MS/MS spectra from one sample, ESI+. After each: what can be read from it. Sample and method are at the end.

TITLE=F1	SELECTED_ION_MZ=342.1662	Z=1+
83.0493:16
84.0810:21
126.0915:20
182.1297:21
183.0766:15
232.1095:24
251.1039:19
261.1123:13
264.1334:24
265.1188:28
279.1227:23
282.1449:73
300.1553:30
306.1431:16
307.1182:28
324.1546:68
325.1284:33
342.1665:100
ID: Ion C15H24N3O6+, likely [M+H]+ of C15H23N3O6; structure open. RT = 244 s

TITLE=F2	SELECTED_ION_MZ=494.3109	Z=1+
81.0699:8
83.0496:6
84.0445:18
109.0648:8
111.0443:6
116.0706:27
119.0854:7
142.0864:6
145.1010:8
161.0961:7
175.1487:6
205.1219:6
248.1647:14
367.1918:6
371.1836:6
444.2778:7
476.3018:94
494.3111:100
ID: Fragment formulas: 476.3018 C27H42NO6+, 116.0706 C5H10NO2+. Composition C27H44NO7+; not identified further. RT = 565 s

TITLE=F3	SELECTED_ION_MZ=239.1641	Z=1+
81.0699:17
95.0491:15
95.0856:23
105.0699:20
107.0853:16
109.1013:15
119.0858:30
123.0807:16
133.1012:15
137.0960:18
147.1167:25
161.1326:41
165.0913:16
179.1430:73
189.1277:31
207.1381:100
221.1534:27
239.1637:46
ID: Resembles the [M+H]+ spectrum of Methyl jasmonate (CCC=CCC1C(=O)CCC1CC(=O)OC, m/z 225.1485); the precursor differs by +CH2. So [M+H]+ of C14H22O3. Reads as one more CH2 (methylated form or homolog). Treat the relationship as a lead only. RT = 566 s

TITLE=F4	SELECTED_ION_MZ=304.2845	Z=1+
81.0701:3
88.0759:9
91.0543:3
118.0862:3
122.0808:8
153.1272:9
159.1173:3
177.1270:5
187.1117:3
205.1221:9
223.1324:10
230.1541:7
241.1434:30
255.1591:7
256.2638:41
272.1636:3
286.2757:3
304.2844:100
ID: Composition C17H38NO3+; not identified further. RT = 571 s.
Possible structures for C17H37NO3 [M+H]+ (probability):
0.39 N,N-bis(2-hydroxyethyl)tridecan-1-amine oxide, CCCCCCCCCCCCC[N+]([O-])(CCO)CCO
0.61 not listed

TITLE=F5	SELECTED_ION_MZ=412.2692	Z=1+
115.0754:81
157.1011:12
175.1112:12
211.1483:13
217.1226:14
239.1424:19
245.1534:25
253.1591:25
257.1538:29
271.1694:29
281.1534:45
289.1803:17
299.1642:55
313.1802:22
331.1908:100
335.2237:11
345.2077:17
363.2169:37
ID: Main product ions: 331.1908 C20H27O4+, 299.1642 C19H23O3+, 115.0754 C6H11O2+. Ion C22H38NO6+, likely [M+NH4]+ of C22H34O6; structure open. RT = 624 s

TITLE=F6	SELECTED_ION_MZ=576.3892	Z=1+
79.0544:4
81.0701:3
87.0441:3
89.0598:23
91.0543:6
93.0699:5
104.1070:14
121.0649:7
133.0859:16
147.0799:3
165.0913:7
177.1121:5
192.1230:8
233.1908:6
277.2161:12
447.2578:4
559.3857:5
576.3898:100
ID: Fragment formulas: 277.2161 C18H29O2+, 233.1908 C16H25O+, 192.1230 C8H18NO4+, 165.0913 C10H13O2+, 121.0649 C8H9O+, 104.1070 C5H14NO+. Composition C33H54NO7+; not identified further. RT = 625 s

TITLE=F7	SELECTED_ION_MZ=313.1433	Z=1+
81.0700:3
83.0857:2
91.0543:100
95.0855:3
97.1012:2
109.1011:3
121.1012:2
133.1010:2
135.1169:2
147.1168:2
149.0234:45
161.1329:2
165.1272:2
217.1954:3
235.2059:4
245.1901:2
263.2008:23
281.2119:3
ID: Fragments: 149.0234 C8H5O3+, 91.0543 C7H7+. Composition C19H21O4+; not identified further. Possibly formed in the source. RT = 637 s

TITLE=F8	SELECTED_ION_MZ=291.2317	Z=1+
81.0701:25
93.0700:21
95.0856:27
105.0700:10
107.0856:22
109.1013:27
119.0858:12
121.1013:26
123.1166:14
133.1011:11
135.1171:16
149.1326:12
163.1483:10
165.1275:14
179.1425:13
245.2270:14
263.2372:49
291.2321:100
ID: Composition C19H31O2+; not identified further. RT = 656 s

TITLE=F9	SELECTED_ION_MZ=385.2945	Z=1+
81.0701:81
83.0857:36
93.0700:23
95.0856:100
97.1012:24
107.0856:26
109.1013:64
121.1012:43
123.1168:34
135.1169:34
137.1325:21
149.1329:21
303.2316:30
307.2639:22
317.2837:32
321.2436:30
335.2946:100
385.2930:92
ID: Ion C22H41O5+, likely [M+H]+ of C22H40O5; structure open. RT = 659 s

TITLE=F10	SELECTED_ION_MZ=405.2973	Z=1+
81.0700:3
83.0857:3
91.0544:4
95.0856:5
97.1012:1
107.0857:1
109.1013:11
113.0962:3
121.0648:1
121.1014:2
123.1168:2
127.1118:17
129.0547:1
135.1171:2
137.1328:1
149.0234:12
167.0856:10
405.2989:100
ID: Composition C23H42NaO4+; not identified further. Another ion of the same compound would help confirm this. RT = 663 s

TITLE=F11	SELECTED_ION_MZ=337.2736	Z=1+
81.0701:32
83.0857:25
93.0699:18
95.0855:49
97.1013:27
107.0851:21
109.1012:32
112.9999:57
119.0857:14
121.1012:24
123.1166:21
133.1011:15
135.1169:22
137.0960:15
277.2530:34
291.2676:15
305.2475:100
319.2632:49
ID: Main product ions: 319.2632 C21H35O2+, 305.2475 C20H33O2+, 95.0855 C7H11+. Composition C21H37O3+; not identified further. RT = 673 s

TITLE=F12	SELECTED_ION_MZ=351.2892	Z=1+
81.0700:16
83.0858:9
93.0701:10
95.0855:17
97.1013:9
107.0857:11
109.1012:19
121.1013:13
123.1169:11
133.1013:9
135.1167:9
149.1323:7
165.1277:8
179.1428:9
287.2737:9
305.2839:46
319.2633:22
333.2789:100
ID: Fragments: 333.2789 C22H37O2+, 305.2839 C21H37O+. Composition C22H39O3+; not identified further. RT = 680 s

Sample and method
Source given for the study: environmental samples
Acquired on: Q Exactive
Method: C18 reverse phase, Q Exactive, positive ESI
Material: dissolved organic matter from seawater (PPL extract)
Extract: solid phase extraction (PPL), methanol
Project: Lab ETNP 2017 and 2018
Tags: DOM, marine metabolomes
